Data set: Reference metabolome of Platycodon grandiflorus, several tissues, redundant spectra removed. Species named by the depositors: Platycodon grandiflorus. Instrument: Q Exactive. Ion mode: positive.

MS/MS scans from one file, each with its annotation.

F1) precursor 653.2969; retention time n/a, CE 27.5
225.1384 : 6 <C15H17N2+>, 431.1858 : 5 <C27H27O5+>, 445.2023 : 5, 447.2162 : 5, 459.2188 : 7, 487.2142 : 13, 501.2234 : 5, 519.2378 : 5, 529.2220 : 5, 561.2496 : 78 <C34H33N4O4+ (loss of C3H8O3)>, 562.2520 : 13, 589.2424 : 6, 621.2707 : 100 <C36H37N4O6+ (loss of CH4O)>, 622.2748 : 16
Assignment: Ion C37H41N4O7+, likely [M+H]+ of C37H40N4O7; structure open.
Candidates for C37H40N4O7 [M+H]+, with the chance of each: 0.14 C=Cc1c2[nH]c(c1C)C=C1N=C(C(=C(O)C(=O)OC)C3=NC(=CC4=NC(=C2)C(C)=C4CC)C(C)=C3C(=O)OC)C(CCC(=O)OC)C1C; 0.08 C=Cc1c(C)c2cc3nc(c4c5nc(cc6[nH]c(cc1[nH]2)c(C)c6CC)C(C)=C5C(=O)OC4(OC)C(=O)OC)C(CCC(=O)OC)C3C; 0.78 none of these

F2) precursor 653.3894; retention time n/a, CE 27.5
81.0706 : 31 <C6H9+>, 93.0705 : 29 <C7H9+>, 95.0861 : 66 <C7H11+>, 105.0703 : 31 <C8H9+>, 107.0860 : 28 <C8H11+>, 109.1016 : 24 <C8H13+>, 119.0858 : 57 <C9H11+>, 133.1014 : 24 <C10H13+>, 145.1013 : 36 <C11H13+>, 187.1483 : 47 <C14H19+>, 203.1434 : 37 <C14H19O+>, 455.3159 : 100 <C29H43O4+>, 485.3264 : 99 <C30H45O5+>, 503.3365 : 45 <C30H47O6+>
Assignment: Ion C35H57O11+, likely [M+H]+ of C35H56O11; structure open.

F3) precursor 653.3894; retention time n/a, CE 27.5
81.0706 : 22 <C6H9+>, 93.0706 : 25 <C7H9+>, 95.0861 : 48 <C7H11+>, 105.0704 : 34 <C8H9+>, 107.0861 : 30 <C8H11+>, 119.0858 : 61 <C9H11+>, 131.0857 : 27 <C10H11+>, 133.1013 : 28 <C10H13+>, 145.1012 : 37 <C11H13+>, 187.1482 : 45 <C14H19+>, 203.1431 : 38 <C14H19O+>, 455.3158 : 98 <C29H43O4+>, 485.3265 : 100 <C30H45O5+>, 503.3364 : 43 <C30H47O6+>
Assignment: Ion C35H57O11+, likely [M+H]+ of C35H56O11; structure open.

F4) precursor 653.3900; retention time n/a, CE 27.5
67.0552 : 20 <C5H7+>, 81.0707 : 19 <C6H9+>, 93.0706 : 22 <C7H9+>, 95.0861 : 90 <C7H11+>, 107.0861 : 29 <C8H11+>, 109.1017 : 22 <C8H13+>, 119.0858 : 31 <C9H11+>, 133.1017 : 19 <C10H13+>, 203.1428 : 32 <C14H19O+>, 419.2937 : 19, 425.3049 : 92 <C28H41O3+>, 437.3067 : 28, 455.3153 : 100 <C29H43O4+>, 473.3266 : 42 <C29H45O5+>
Assignment: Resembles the [M+H]+ spectrum of 3-O-beta-D-Glucopyranosylplatycodigenin (CC1(C)CCC2(C(=O)O)C(O)CC3(C)C(=CCC4C5(C)CC(O)C(OC6OC(CO)C(O)C(O)C6O)C(CO)(CO)C5CCC43C)C2C1, m/z 683.4001); the precursor differs by -CH2O. (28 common, 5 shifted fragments) Formula C35H56O11, [M+H]+. The scaffold is a hypothesis.

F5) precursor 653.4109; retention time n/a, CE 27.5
67.0551 : 22 <C5H7+>, 69.0707 : 50 <C5H9+>, 81.0706 : 72 <C6H9+>, 83.0862 : 27 <C6H11+>, 85.0291 : 100 <C4H5O2+>, 95.0861 : 86 <C7H11+>, 109.1016 : 60 <C8H13+>, 123.1170 : 37 <C9H15+>, 125.1327 : 23 <C9H17+>, 127.0392 : 24 <C6H7O3+>, 137.1327 : 27 <C10H17+>, 145.0496 : 49 <C6H9O4+>, 163.0603 : 32 <C6H11O5+>, 293.2836 : 33 <C20H37O+>
Assignment: Ion C32H61O13+, likely [M+H]+ of C32H60O13; structure open.

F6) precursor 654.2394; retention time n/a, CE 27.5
85.0291 : 13 <C4H5O2+>, 107.0496 : 7 <C7H7O+>, 127.0392 : 8 <C6H7O3+>, 161.0598 : 9 <C10H9O2+>, 167.0704 : 100 <C9H11O3+>, 175.0754 : 21 <C11H11O2+>, 187.0754 : 15 <C12H11O2+>, 191.0702 : 8 <C11H11O3+>, 281.1170 : 8 <C18H17O3+>, 287.0551 : 11 <C15H11O6+>, 288.0580 : 9, 309.1120 : 8 <C19H17O4+>, 341.1383 : 41 <C20H21O5+>, 353.1381 : 16 <C21H21O5+>
Assignment: Ion C30H40NO15+, likely [M+NH4]+ of C30H36O15; structure open. Likely class: 2-arylbenzofuran flavonoids.

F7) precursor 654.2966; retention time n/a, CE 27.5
69.0343 : 36 <C4H5O+>, 81.0706 : 52 <C6H9+>, 85.0291 : 68 <C4H5O2+>, 95.0497 : 76 <C6H7O+>, 107.0860 : 34 <C8H11+>, 109.0652 : 58 <C7H9O+>, 109.1016 : 37 <C8H13+>, 127.0391 : 51 <C6H7O3+>, 133.1014 : 78 <C10H13+>, 154.0862 : 70 <C8H12NO2+>, 173.1327 : 59 <C13H17+>, 191.1431 : 100 <C13H19O+>, 209.1537 : 68 <C13H21O2+>, 456.2957 : 34 <C24H42NO7+>
Assignment: Ion formula C28H48NO16+; adduct and structure open.

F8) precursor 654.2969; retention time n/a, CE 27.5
81.0705 : 32 <C6H9+>, 85.0291 : 42 <C4H5O2+>, 95.0497 : 58 <C6H7O+>, 105.0703 : 32 <C8H9+>, 107.0860 : 37 <C8H11+>, 109.0652 : 26 <C7H9O+>, 109.1015 : 47 <C8H13+>, 119.0859 : 30 <C9H11+>, 133.1014 : 76 <C10H13+>, 173.1327 : 53 <C13H17+>, 175.1483 : 70 <C13H19+>, 191.1432 : 67 <C13H19O+>, 209.1537 : 100 <C13H21O2+>, 227.1643 : 38 <C13H23O3+>
Assignment: Ion C28H48NO16+, likely [M+NH4]+ of C28H44O16; structure open.

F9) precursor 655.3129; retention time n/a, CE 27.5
407.2249 : 5 <C27H27N4+>, 419.1819 : 4 <C21H27N2O7+>, 433.2060 : 5 <C30H27NO2+•>, 434.2120 : 5 <C30H28NO2+>, 435.2188 : 9, 462.2034 : 6 <C26H28N3O5+>, 463.2118 : 4 <C28H31O6+>, 521.2570 : 12 <C32H33N4O3+>, 549.2499 : 21 <C33H33N4O4+>, 563.2689 : 3 <C36H37NO5+•>, 581.2775 : 4 <C34H37N4O5+ (loss of C3H6O2)>, 595.2941 : 10 <C35H39N4O5+ (loss of C2H4O2)>, 609.2708 : 13 <C35H37N4O6+ (loss of C2H6O)>, 655.3122 : 100 <precursor>
Assignment: Ion C37H43N4O7+, likely [M+H]+ of C37H42N4O7; structure open. Likely class: Tetrapyrroles and derivatives.

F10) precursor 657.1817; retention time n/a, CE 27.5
131.0493 : 3, 153.0184 : 4, 178.0625 : 3, 191.0705 : 4, 242.0574 : 7, 257.0445 : 47 <C14H9O5+>, 258.0517 : 13, 285.0392 : 5 <C15H9O6+>, 286.0471 : 24 <C15H10O6+•>, 287.0547 : 18, 465.1186 : 4, 477.1182 : 14 <C26H21O9+>, 495.1284 : 100 <C26H23O10+>, 496.1316 : 10
Assignment: Ion C32H33O15+, likely [M+H]+ of C32H32O15; structure open.

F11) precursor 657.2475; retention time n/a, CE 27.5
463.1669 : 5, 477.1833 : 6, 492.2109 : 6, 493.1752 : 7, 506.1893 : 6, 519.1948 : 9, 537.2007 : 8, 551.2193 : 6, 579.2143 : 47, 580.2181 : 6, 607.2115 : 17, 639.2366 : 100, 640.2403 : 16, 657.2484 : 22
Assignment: No annotation.

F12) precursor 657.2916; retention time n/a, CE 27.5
423.2189 : 23, 495.2358 : 19, 508.2470 : 18, 509.2556 : 15, 510.2652 : 16 <C33H36NO4+>, 511.2716 : 16, 537.2510 : 26, 538.2550 : 15 <C29H36N3O7+>, 581.2754 : 30, 597.2711 : 63 <C34H37N4O6+ (loss of C2H4O2)>, 598.2762 : 17, 613.3016 : 79 <C35H41N4O6+ (loss of CO2)>, 625.2652 : 100 <C35H37N4O7+ (loss of CH4O)>, 626.2676 : 15
Assignment: Ion C36H41N4O8+, likely [M+H]+ of C36H40N4O8; structure open. Likely class: Tetrapyrroles and derivatives.

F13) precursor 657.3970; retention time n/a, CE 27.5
169.0473 : 4 <C6H10NaO4+>, 407.2824 : 1, 439.2676 : 1 <C22H40NaO7+>, 441.2825 : 1 <C22H42NaO7+>, 657.3971 : 100 <precursor>
Assignment: Ion formula C36H58NaO9+; adduct and structure open. Likely class: Prenol lipids.

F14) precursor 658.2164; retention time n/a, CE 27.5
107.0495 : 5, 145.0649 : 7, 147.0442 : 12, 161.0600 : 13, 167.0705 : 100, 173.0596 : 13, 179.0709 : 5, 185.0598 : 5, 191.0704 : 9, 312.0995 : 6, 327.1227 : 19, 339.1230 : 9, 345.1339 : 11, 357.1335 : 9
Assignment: No confident match or formula.

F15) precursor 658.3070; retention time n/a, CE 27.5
55.0552 : 14 <C4H7+>, 83.0499 : 100 <C5H7O+>, 85.0291 : 21 <C4H5O2+>, 91.0548 : 10 <C7H7+>, 97.0290 : 7 <C5H5O2+>, 115.0546 : 9 <C9H7+>, 117.0703 : 11 <C9H9+>, 128.0623 : 11 <C10H8+•>, 129.0702 : 14 <C10H9+>, 141.0699 : 11 <C11H9+>, 155.0856 : 7 <C12H11+>, 157.1014 : 7 <C12H13+>, 165.0701 : 9 <C13H9+>, 199.1118 : 9 <C14H15O+>
Assignment: Ion formula C31H48NO14+; adduct and structure open.

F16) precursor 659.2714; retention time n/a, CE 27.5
138.0913 : 14 <C8H12NO+>, 166.0865 : 19 <C9H12NO2+>, 172.0394 : 26 <C10H6NO2+>, 181.0499 : 11 <C9H9O4+>, 198.0914 : 22 <C13H12NO+>, 204.0658 : 39 <C11H10NO3+>, 215.1185 : 17 <C13H15N2O+>, 243.1129 : 100 <C14H15N2O2+>, 285.1234 : 92 <C16H17N2O3+>, 303.1342 : 80 <C16H19N2O4+>, 311.1016 : 12 <C14H17NO7+•>, 339.0981 : 18 <C18H15N2O5+>, 371.1240 : 22 <C19H19N2O6+>, 641.2600 : 12
Assignment: Ion C35H39N4O9+, likely [M+H]+ of C35H38N4O9; structure open. Likely class: Tetrapyrroles and derivatives.
Candidates for C35H38N4O9 [M+H]+, with the chance of each: 0.10 COC(=O)C1C(=O)c2c([nH]c(Cc3[nH]c(C=O)c(C)c3CCO)c2C)C1c1[nH]c(C=C2NC(=O)C(C3CO3)=C2C)c(C)c1CCC(=O)O (in silico); 0.90 none of these

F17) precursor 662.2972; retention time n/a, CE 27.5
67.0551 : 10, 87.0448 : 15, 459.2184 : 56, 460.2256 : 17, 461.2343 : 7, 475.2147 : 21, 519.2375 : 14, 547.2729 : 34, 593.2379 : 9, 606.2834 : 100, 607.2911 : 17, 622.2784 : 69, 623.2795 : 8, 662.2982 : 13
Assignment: Not annotated.

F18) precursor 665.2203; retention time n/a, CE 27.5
177.0534 : 1, 217.0469 : 1, 231.0635 : 2 <C11H12NaO4+>, 247.0583 : 2, 287.0893 : 1, 371.1108 : 3 <C18H20NaO7+>, 401.1215 : 11 <C19H22NaO8+>, 425.1235 : 5 <C23H21O8+>, 440.1443 : 42 <C22H25NaO8+•>, 441.1507 : 10, 481.1714 : 1, 634.1996 : 1, 635.2115 : 4 <C32H36NaO12+ (loss of CH2O)>, 665.2201 : 100 <precursor>
Assignment: Ion C33H38NaO13+, likely [M+Na]+ of C33H38O13; structure open. Likely class: Furanoid lignans.
Candidates for C33H38O13 [M+Na]+, with the chance of each: 0.23 HDPP-syringaresinol, COc1cc(C(=O)C(CO)Oc2c(OC)cc(C3OCC4C(c5cc(OC)c(O)c(OC)c5)OCC34)cc2OC)cc(OC)c1O (in silico); 0.77 none of these

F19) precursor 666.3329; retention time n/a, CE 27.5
67.0551 : 37 <C5H7+>, 81.0706 : 73 <C6H9+>, 85.0291 : 63 <C4H5O2+>, 91.0548 : 30 <C7H7+>, 93.0704 : 52 <C7H9+>, 95.0861 : 81 <C7H11+>, 105.0187 : 33 <C3H5O4+>, 105.0703 : 76 <C8H9+>, 107.0860 : 78 <C8H11+>, 109.1016 : 64 <C8H13+>, 119.0859 : 51 <C9H11+>, 127.0391 : 34 <C6H7O3+>, 147.1169 : 55 <C11H15+>, 203.1796 : 100 <C15H23+>
Assignment: Ion C30H52NO15+, likely [M+NH4]+ of C30H48O15; structure open.

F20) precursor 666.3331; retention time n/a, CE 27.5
67.0551 : 35 <C5H7+>, 81.0706 : 52 <C6H9+>, 91.0548 : 33 <C7H7+>, 93.0705 : 100 <C7H9+>, 95.0861 : 72 <C7H11+>, 105.0703 : 75 <C8H9+>, 107.0860 : 83 <C8H11+>, 109.1016 : 92 <C8H13+>, 119.0859 : 59 <C9H11+>, 121.1014 : 38 <C9H13+>, 133.1013 : 35 <C10H13+>, 135.1170 : 81 <C10H15+>, 147.1169 : 75 <C11H15+>, 203.1796 : 93 <C15H23+>
Assignment: Ion C30H52NO15+, likely [M+NH4]+ of C30H48O15; structure open.

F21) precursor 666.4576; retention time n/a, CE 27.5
67.0551 : 40 <C5H7+>, 81.0706 : 60 <C6H9+>, 93.0704 : 52 <C7H9+>, 95.0498 : 83 <C6H7O+>, 95.0862 : 41 <C7H11+>, 105.0704 : 51 <C8H9+>, 107.0860 : 49 <C8H11+>, 109.0653 : 52 <C7H9O+>, 109.1017 : 52 <C8H13+>, 133.1013 : 100 <C10H13+>, 173.1326 : 69 <C13H17+>, 191.1432 : 79 <C13H19O+>, 209.1538 : 37 <C13H21O2+>, 575.2288 : 41
Assignment: Ion C37H64NO9+, likely [M+NH4]+ of C37H60O9; structure open.

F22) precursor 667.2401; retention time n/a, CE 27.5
69.0562 : 6, 69.0604 : 8, 178.0503 : 7 <C9H8NO3+>, 249.1027 : 15, 366.1246 : 6, 557.1801 : 6, 573.2141 : 21 <C32H28F3N4O3+ (loss of C3H2N4)>, 589.2090 : 11 <C33H24F3N8+ (loss of C2H6O3)>, 599.1929 : 33 <C34H22F3N8+ (loss of CH8O3)>, 617.2034 : 100 <C34H24F3N8O+ (loss of CH6O2)>, 618.2057 : 14, 631.2186 : 15 <C35H26F3N8O+ (loss of 2 H2O)>, 649.2300 : 35 <C35H28F3N8O2+ (loss of H2O)>, 667.2400 : 36 <precursor>
Assignment: Formula only (level 4): C35H29F3N8O3, [M+H]+.

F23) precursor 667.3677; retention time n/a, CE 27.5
73.0292 : 43, 81.0707 : 29 <C6H9+>, 95.0861 : 61 <C7H11+>, 105.0703 : 34 <C8H9+>, 107.0860 : 40 <C8H11+>, 119.0858 : 60 <C9H11+>, 131.0858 : 31 <C10H11+>, 145.1013 : 48 <C11H13+>, 159.1170 : 31 <C12H15+>, 187.1482 : 100 <C14H19+>, 203.1431 : 49 <C14H19O+>, 455.3166 : 34 <C29H43O4+>, 469.2945 : 30, 517.3156 : 31
Assignment: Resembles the [M+H]+ spectrum of 3-O-beta-D-Glucopyranosylplatycodigenin (CC1(C)CCC2(C(=O)O)C(O)CC3(C)C(=CCC4C5(C)CC(O)C(OC6OC(CO)C(O)C(O)C6O)C(CO)(CO)C5CCC43C)C2C1, m/z 683.4001); the precursor differs by -CH4. (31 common, 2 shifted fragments) Likely C35H54O12, observed as [M+H]+. The formula is firmer than the structure.

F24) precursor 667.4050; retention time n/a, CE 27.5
71.0499 : 27 <C4H7O+>, 85.0291 : 38 <C4H5O2+>, 95.0861 : 41 <C7H11+>, 105.0703 : 25 <C8H9+>, 107.0860 : 22 <C8H11+>, 119.0858 : 44 <C9H11+>, 131.0857 : 20 <C10H11+>, 133.1014 : 18 <C10H13+>, 145.1013 : 27 <C11H13+>, 187.1481 : 39 <C14H19+>, 203.1431 : 33 <C14H19O+>, 455.3156 : 90 <C29H43O4+>, 485.3262 : 100 <C30H45O5+>, 503.3366 : 56 <C30H47O6+>
Assignment: Ion C36H59O11+, likely [M+H]+ of C36H58O11; structure open.

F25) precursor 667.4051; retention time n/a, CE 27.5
71.0499 : 31 <C4H7O+>, 85.0290 : 42 <C4H5O2+>, 95.0861 : 46 <C7H11+>, 105.0702 : 24 <C8H9+>, 107.0859 : 21 <C8H11+>, 119.0858 : 48 <C9H11+>, 133.1013 : 21 <C10H13+>, 145.1012 : 31 <C11H13+>, 159.1169 : 18 <C12H15+>, 187.1482 : 46 <C14H19+>, 203.1431 : 36 <C14H19O+>, 455.3156 : 100 <C29H43O4+>, 485.3260 : 98 <C30H45O5+>, 503.3364 : 52 <C30H47O6+>
Assignment: Ion C36H59O11+, likely [M+H]+ of C36H58O11; structure open.

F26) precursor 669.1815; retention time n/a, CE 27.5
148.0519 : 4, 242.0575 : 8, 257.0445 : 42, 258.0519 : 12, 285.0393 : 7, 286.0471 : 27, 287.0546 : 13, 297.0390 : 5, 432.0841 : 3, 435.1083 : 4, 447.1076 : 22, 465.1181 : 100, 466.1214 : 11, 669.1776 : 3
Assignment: Unassigned.

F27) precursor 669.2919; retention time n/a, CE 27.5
202.0502 : 14 <C11H8NO3+>, 234.0761 : 15 <C12H12NO4+>, 507.2029 : 11, 521.2183 : 10, 559.2362 : 12 <C34H31N4O4+>, 561.2523 : 11, 563.2298 : 11 <C33H31N4O5+>, 564.2391 : 9 <C35H34NO6+>, 619.2556 : 40 <C36H35N4O6+ (loss of CH6O2)>, 620.2610 : 12, 637.2657 : 63 <C36H37N4O7+ (loss of CH4O)>, 638.2675 : 11, 651.2816 : 100 <C37H39N4O7+ (loss of H2O)>, 652.2856 : 16
Assignment: Ion C37H41N4O8+, likely [M+H]+ of C37H40N4O8; structure open. Likely class: Tetrapyrroles and derivatives.
Candidates for C37H40N4O8 [M+H]+, with the chance of each: 0.10 C=Cc1c(C)c2cc3nc(c4c5nc(cc6[nH]c(cc1[nH]2)c(C)c6CC)C(C)=C5C(=O)OC4(O)C(=O)OC)C(CCC(=O)OCCO)C3C; 0.90 none of these

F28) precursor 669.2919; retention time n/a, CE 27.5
503.2091 : 6, 507.2059 : 4, 517.1924 : 6, 535.2413 : 5, 576.2375 : 5, 591.2601 : 4, 609.2730 : 5 <C35H37N4O6+ (loss of C2H4O2)>, 619.2534 : 4, 627.2820 : 7 <C35H39N4O7+ (loss of C2H2O)>, 637.2668 : 7 <C36H37N4O7+ (loss of CH4O)>, 651.2814 : 100 <C37H39N4O7+ (loss of H2O)>, 652.2841 : 15, 654.2687 : 5, 669.2915 : 65 <precursor>
Assignment: Ion C37H41N4O8+, likely [M+H]+ of C37H40N4O8; structure open. Likely class: Tetrapyrroles and derivatives.

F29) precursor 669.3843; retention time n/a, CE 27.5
69.0707 : 72 <C5H9+>, 85.0291 : 49 <C4H5O2+>, 109.0652 : 23 <C7H9O+>, 115.0758 : 30 <C6H11O2+>, 119.0858 : 24 <C9H11+>, 143.0857 : 41 <C11H11+>, 145.1012 : 55 <C11H13+>, 157.1013 : 23 <C12H13+>, 249.1638 : 47 <C19H21+>, 267.1744 : 100 <C19H23O+>, 285.1849 : 79 <C19H25O2+>, 327.1957 : 24 <C21H27O3+>, 345.2062 : 57 <C21H29O4+>, 507.3318 : 77 <C29H47O7+>
Assignment: Ion C35H57O12+, likely [M+H]+ of C35H56O12; structure open.

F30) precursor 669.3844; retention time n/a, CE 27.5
69.0707 : 53 <C5H9+>, 85.0290 : 41 <C4H5O2+>, 105.0703 : 22 <C8H9+>, 109.0651 : 25 <C7H9O+>, 115.0757 : 22 <C6H11O2+>, 143.0856 : 21 <C11H11+>, 145.1012 : 27 <C11H13+>, 147.1168 : 38 <C11H15+>, 249.1638 : 54 <C19H21+>, 267.1743 : 70 <C19H23O+>, 285.1848 : 54 <C19H25O2+>, 327.1952 : 24 <C21H27O3+>, 345.2061 : 100 <C21H29O4+>, 507.3316 : 63 <C29H47O7+>
Assignment: Ion C35H57O12+, likely [M+H]+ of C35H56O12; structure open. Likely class: Steroids and steroid derivatives.

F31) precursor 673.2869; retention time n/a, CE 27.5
225.1383 : 7 <C15H17N2+>, 239.1179 : 9 <C15H15N2O+>, 253.1337 : 29 <C16H17N2O+>, 374.1502 : 7 <C22H20N3O3+>, 404.1986 : 19 <C24H26N3O3+>, 432.1932 : 10 <C25H26N3O4+>, 451.1784 : 7 <C27H23N4O3+>, 492.2146 : 34 <C27H30N3O6+>, 549.2128 : 9 <C31H33O9+>, 581.2404 : 17 <C33H33N4O6+ (loss of C3H8O3)>, 613.2655 : 45 <C34H37N4O7+ (loss of C2H4O2)>, 641.2610 : 100 <C35H37N4O8+ (loss of CH4O)>, 642.2642 : 15, 673.2840 : 14 <precursor>
Assignment: Ion C36H41N4O9+, likely [M+H]+ of C36H40N4O9; structure open. Likely class: Tetrapyrroles and derivatives.

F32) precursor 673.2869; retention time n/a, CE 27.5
69.0725 : 17, 128.0624 : 15 <C10H8+•>, 238.1469 : 14 <C16H18N2+•>, 569.2729 : 15, 594.2475 : 24 <C31H36N3O9+ (loss of C5H5N)>, 595.2552 : 100 <C34H35N4O6+ (loss of C2H6O3)>, 609.2709 : 60 <C35H37N4O6+ (loss of CH2O2 + H2O)>, 611.2847 : 23, 612.2668 : 17, 629.2970 : 88 <C35H41N4O7+ (loss of CO2)>, 630.3004 : 16, 637.2632 : 14, 655.2775 : 22 <C36H39N4O8+ (loss of H2O)>, 673.2880 : 57 <precursor>
Assignment: Ion C36H41N4O9+, likely [M+H]+ of C36H40N4O9; structure open. Likely class: Tetrapyrroles and derivatives.

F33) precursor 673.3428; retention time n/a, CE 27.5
71.0499 : 38 <C4H7O+>, 85.0291 : 66 <C4H5O2+>, 145.1012 : 39 <C11H13+>, 161.0962 : 70 <C11H13O+>, 173.0962 : 60 <C12H13O+>, 174.1041 : 37 <C12H14O+•>, 185.1326 : 71 <C14H17+>, 213.1274 : 39 <C15H17O+>, 255.1381 : 61 <C17H19O2+>, 297.1486 : 54 <C19H21O3+>, 315.1589 : 100 <C19H23O4+>, 333.1696 : 90 <C19H25O5+>, 351.1801 : 46 <C19H27O6+>, 511.2903 : 63 <C27H43O9+>
Assignment: Ion C33H53O14+, likely [M+H]+ of C33H52O14; structure open.
